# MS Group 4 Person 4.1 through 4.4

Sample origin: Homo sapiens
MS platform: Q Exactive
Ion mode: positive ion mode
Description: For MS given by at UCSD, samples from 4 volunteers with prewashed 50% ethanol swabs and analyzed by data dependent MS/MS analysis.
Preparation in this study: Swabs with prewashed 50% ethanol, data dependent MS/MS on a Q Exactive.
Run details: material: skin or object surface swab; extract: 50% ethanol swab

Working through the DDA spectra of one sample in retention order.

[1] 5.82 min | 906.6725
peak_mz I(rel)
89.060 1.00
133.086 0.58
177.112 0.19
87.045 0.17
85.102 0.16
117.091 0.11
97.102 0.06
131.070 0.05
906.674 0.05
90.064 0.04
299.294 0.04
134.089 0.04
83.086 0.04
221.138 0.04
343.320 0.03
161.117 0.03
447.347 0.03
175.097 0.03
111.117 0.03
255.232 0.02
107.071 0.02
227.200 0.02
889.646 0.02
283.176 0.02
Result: C45H96NO16+; most likely C45H92O16 as [M+NH4]+. No structure assigned.
Structure candidates for C45H92O16 [M+NH4]+, most likely first: CCCCCCCCCCCCCCCOCCOCCOCCOCCOCCOCCOCCOCCOCCOCCOCCOCCOCCOCCOCCO, p=22%; something else, p=78%

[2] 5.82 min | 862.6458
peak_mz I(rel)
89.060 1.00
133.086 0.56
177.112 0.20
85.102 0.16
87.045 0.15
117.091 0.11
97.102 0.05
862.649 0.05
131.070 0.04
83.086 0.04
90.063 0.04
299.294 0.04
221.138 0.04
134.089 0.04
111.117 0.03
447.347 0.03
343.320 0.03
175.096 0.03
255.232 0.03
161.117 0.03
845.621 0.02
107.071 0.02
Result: C43H92NO15+; most likely C43H88O15 as [M+NH4]+. No structure assigned. Likely class: Organooxygen compounds.
Structure candidates for C43H88O15 [M+NH4]+, most likely first: CCCCCCCCCCCCCCCOCCOCCOCCOCCOCCOCCOCCOCCOCCOCCOCCOCCOCCOCCO, p=30%; something else, p=70%

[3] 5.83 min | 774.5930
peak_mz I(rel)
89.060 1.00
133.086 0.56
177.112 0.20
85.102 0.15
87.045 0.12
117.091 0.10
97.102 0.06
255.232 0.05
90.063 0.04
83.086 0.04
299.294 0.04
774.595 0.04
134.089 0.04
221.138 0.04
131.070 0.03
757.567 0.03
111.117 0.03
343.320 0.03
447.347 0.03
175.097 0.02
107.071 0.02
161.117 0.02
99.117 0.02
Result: C39H84NO13+; most likely C39H80O13 as [M+NH4]+. No structure assigned.
Structure candidates for C39H80O13 [M+NH4]+, most likely first: CCCCCCCCCCCCCCCOCCOCCOCCOCCOCCOCCOCCOCCOCCOCCOCCOCCO, p=49%; something else, p=51%

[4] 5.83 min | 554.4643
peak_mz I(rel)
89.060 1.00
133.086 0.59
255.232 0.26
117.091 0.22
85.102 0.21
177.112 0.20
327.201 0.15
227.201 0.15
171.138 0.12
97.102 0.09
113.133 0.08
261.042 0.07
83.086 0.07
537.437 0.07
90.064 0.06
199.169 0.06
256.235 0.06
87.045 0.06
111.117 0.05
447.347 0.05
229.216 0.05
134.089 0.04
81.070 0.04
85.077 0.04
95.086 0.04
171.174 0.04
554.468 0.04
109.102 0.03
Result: C29H64NO8+; most likely C29H60O8 as [M+NH4]+. No structure assigned. Likely class: Organooxygen compounds.
Structure candidates for C29H60O8 [M+NH4]+, most likely first: CCCCCCCCCCCCCCCOCCOCCOCCOCCOCCOCCOCCO, p=48%; something else, p=52%

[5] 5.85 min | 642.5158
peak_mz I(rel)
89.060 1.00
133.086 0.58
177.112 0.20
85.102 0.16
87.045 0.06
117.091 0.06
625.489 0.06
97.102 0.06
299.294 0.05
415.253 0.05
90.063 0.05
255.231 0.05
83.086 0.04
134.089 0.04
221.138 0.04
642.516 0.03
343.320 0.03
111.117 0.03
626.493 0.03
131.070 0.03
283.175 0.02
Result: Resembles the [M+NH4]+ spectrum of Polidocanol (CCCCCCCCCCCCOCCOCCOCCOCCOCCOCCOCCOCCOCCO, m/z 600.4681); the precursor differs by +C3H6. So [M+NH4]+ of C33H68O10. Probably C3H6 more (longer chain); the site is not known. The scaffold is a hypothesis.

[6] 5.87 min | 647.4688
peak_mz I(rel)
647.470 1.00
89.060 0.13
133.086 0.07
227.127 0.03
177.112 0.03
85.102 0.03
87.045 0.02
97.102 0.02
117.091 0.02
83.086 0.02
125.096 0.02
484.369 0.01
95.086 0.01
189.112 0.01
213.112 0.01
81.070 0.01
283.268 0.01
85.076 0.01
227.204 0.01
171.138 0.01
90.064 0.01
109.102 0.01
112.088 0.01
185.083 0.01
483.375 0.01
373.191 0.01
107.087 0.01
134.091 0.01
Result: C33H68NaO10+; most likely C33H68O10 as [M+Na]+. No structure assigned. Likely class: Organooxygen compounds. This ion alone may not settle the call.

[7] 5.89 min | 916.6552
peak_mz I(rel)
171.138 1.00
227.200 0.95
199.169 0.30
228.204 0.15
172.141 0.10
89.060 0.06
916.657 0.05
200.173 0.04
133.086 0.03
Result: C46H94NO16+; most likely C46H90O16 as [M+NH4]+. No structure assigned.
Structure candidates for C46H90O16 [M+NH4]+, most likely first: CCCCCCCCCCCC(=O)OCCOCCOCCOCCOCCOCCOCCOCCOCCOCCOCCOCCOCCOC(=O)CCCCCCC (in silico), p=22%; something else, p=78%

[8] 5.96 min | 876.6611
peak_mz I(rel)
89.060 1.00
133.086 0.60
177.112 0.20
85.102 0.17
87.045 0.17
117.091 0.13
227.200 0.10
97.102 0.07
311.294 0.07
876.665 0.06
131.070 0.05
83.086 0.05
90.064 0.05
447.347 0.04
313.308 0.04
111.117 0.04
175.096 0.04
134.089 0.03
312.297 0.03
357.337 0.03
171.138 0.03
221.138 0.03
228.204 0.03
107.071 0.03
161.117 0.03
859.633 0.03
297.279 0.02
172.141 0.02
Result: C44H94NO15+; most likely C44H90O15 as [M+NH4]+. No structure assigned.
Structure candidates for C44H90O15 [M+NH4]+, most likely first: CCCCCCCCCCCCCCCCOCCOCCOCCOCCOCCOCCOCCOCCOCCOCCOCCOCCOCCOCCO, p=43%; something else, p=57%

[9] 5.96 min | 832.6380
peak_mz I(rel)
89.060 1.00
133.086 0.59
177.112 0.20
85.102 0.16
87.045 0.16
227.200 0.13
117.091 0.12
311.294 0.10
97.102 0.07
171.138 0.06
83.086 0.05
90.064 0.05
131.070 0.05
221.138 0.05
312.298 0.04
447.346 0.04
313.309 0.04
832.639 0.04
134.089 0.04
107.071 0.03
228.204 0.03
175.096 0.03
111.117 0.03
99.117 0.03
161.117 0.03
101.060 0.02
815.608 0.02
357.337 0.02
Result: C42H90NO14+; most likely C42H86O14 as [M+NH4]+. No structure assigned. Likely class: Organooxygen compounds.
Structure candidates for C42H86O14 [M+NH4]+, most likely first: CCCCCCCCCCCCCCCCOCCOCCOCCOCCOCCOCCOCCOCCOCCOCCOCCOCCOCCO, p=30%; something else, p=70%

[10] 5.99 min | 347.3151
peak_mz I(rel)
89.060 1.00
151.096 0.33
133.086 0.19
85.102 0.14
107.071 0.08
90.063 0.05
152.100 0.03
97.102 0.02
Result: Ion formula C20H43O4+; adduct and structure open. Likely class: Organooxygen compounds.

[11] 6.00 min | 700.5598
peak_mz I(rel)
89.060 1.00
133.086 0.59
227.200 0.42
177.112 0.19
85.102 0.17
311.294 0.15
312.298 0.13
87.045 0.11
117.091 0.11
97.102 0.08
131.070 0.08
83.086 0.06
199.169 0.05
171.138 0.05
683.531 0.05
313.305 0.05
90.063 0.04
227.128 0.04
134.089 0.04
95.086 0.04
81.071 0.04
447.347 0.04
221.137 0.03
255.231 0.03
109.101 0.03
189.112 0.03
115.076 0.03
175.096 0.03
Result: C36H78NO11+; most likely C36H74O11 as [M+NH4]+. No structure assigned. Likely class: Organooxygen compounds.
Structure candidates for C36H74O11 [M+NH4]+, most likely first: CCCCCCCCCCCCCCCCOCCOCCOCCOCCOCCOCCOCCOCCOCCOCCO, p=50%; something else, p=50%

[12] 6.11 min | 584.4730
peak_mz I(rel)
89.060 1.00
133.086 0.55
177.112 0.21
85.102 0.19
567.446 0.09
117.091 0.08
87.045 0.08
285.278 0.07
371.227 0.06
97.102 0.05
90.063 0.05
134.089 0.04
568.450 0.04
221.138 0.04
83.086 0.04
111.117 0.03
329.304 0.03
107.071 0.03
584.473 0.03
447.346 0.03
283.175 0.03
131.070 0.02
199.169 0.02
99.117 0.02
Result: Ion formula C30H66NO9+; adduct and structure open.

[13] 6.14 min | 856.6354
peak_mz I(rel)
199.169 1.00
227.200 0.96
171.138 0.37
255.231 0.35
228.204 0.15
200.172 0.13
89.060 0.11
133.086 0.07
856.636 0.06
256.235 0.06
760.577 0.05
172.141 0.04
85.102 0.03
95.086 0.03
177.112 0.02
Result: C44H90NO14+; most likely C44H86O14 as [M+NH4]+. No structure assigned.
Structure candidates for C44H86O14 [M+NH4]+, most likely first: CCCCCCCCCCCC(=O)OCCOCCOCCOCCOCCOCCOCCOCCOCCOCCOCCOC(=O)CCCCCCCCC, p=25%; CCCCCCCCCCCCCC(=O)OCCOCCOCCOCCOCCOCCOCCOCCOCCOCCOCCOC(=O)CCCCCCC (in silico), p=16%; something else, p=59%

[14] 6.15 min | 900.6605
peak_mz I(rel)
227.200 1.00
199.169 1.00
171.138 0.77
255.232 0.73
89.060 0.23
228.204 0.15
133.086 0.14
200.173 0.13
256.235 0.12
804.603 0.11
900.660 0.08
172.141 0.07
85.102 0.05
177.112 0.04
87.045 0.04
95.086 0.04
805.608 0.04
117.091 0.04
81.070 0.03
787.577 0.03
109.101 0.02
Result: C46H94NO15+; most likely C46H90O15 as [M+NH4]+. No structure assigned. Likely class: Glycerolipids.
Structure candidates for C46H90O15 [M+NH4]+, most likely first: CCCCCCCCCCCC(=O)OCCOCCOCCOCCOCCOCCOCCOCCOCCOCCOCCOCCOC(=O)CCCCCCCCC, p=48%; CCCCCCCCCCCCCC(=O)OCCOCCOCCOCCOCCOCCOCCOCCOCCOCCOCCOCCOC(=O)CCCCCCC (in silico), p=8%; something else, p=44%

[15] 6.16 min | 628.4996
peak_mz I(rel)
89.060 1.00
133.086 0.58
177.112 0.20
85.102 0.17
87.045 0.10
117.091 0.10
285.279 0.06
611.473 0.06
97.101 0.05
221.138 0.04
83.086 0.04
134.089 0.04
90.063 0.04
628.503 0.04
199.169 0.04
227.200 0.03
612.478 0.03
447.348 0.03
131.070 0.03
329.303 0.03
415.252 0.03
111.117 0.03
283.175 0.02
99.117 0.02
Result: Ion formula C32H70NO10+; adduct and structure open.

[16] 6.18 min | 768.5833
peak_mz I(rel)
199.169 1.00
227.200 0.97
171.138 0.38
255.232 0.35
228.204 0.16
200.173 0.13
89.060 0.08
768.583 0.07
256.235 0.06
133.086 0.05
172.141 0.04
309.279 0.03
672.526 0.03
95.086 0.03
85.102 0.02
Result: C40H82NO12+; most likely C40H78O12 as [M+NH4]+. No structure assigned. Likely class: Glycerolipids.
Structure candidates for C40H78O12 [M+NH4]+, most likely first: CCCCCCCCCCCC(=O)OCCOCCOCCOCCOCCOCCOCCOCCOCCOC(=O)CCCCCCCCC, p=44%; CCCCCCCCCCCCCC(=O)OCCOCCOCCOCCOCCOCCOCCOCCOCCOC(=O)CCCCCCC (in silico), p=8%; something else, p=48%

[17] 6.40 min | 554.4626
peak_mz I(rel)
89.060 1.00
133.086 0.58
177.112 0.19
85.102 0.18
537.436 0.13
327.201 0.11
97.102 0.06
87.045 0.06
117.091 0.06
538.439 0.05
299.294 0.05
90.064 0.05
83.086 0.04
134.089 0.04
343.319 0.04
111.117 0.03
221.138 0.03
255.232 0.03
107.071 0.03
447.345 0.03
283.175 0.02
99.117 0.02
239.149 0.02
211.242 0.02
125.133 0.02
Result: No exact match. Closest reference: Polidocanol, CCCCCCCCCCCCOCCOCCOCCOCCOCCOCCOCCOCCOCCO ([M+NH4]+ 600.4681), shifted by -46.0055 (-CH2O2). So [M+NH4]+ of C29H60O8. The formula is firmer than the structure.

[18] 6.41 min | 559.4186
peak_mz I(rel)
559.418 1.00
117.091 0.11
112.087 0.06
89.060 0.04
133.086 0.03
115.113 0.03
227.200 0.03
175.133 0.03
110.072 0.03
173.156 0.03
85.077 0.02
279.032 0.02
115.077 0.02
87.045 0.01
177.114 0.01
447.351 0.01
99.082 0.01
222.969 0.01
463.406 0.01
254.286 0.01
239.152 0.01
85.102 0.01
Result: C29H60NaO8+; most likely C29H60O8 as [M+Na]+. No structure assigned. Likely class: Organooxygen compounds. This ion alone may not settle the call.

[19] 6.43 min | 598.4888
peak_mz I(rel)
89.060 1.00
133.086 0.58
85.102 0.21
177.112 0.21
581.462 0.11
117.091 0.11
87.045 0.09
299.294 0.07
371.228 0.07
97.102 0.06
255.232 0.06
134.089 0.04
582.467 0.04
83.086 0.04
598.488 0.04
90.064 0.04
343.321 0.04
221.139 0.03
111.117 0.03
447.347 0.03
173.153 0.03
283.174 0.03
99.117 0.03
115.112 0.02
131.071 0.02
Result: Ion formula C31H68NO9+; adduct and structure open.

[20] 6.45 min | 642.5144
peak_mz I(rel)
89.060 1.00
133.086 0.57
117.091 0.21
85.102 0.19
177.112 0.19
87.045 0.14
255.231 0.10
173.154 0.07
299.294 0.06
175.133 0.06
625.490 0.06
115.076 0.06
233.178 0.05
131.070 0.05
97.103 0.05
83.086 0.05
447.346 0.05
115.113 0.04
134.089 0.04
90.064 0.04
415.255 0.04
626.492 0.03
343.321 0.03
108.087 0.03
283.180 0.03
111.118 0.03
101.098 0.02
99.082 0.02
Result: Ion formula C33H72NO10+; adduct and structure open. Likely class: Organooxygen compounds.
